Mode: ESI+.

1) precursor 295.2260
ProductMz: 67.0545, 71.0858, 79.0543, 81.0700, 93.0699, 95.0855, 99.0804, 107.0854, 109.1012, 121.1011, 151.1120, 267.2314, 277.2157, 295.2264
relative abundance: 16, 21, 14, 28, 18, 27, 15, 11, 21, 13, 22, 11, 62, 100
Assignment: Composition C18H31O3+; not identified further. Estimated probability 1.00. Retention 6.0 min.
Peaks:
  295.2264 C18H31O3+ (precursor)
  277.2157 C18H29O2+ loss of H2O
  267.2314 C17H31O2+ loss of CO
  151.1120 C10H15O+ loss of C8H16O2
  121.1011 C9H13+ loss of C9H18O3
  109.1012 C8H13+ loss of C10H18O3
  107.0854 C8H11+ loss of C10H20O3
  99.0804 C6H11O+ loss of C12H20O2
  95.0855 C7H11+
  93.0699 C7H9+
  81.0700 C6H9+
  79.0543 C6H7+
  71.0858 C5H11+
  67.0545 C5H7+

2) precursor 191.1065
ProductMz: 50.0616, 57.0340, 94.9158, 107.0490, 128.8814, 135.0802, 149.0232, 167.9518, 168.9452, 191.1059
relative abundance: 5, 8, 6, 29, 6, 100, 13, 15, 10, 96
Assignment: Composition C12H15O2+; not identified further. Estimated probability 0.99. Retention 6.1 min.
Peaks:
  191.1059 C12H15O2+ (precursor)
  135.0802 C9H11O+ loss of C3H4O
  107.0490 C7H7O+ loss of C5H8O
  57.0340 C3H5O+ loss of C9H10O

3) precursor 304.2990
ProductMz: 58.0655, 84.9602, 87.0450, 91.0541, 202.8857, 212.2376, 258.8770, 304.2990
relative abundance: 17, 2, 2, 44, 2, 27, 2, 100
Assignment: Benzododecinium, CCCCCCCCCCCC[N+](C)(C)Cc1ccccc1 or a close isomer (C21H38N, [M]+). Class: Benzene and substituted derivatives. Estimated probability 0.96. Retention 6.2 min.
Structure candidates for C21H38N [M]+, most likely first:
  Benzododecinium, CCCCCCCCCCCC[N+](C)(C)Cc1ccccc1 0.96
  not listed 0.04
Peaks:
  304.2990 C21H38N+ (precursor)
  212.2376 C14H30N+ loss of C7H8
  91.0541 C7H7+
  58.0655 C3H8N+

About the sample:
Organism: Homo sapiens
Mass spectrometer: Q Exactive
This injection: sampling clock time: 17:20; method: C18 positive mode Q Exactive; time: Visit2; clinical group: sleep deprivation; extract: methanol-water (4:1); material: blood plasma
Data set: ONR Primary - Human-Plasma
MassIVE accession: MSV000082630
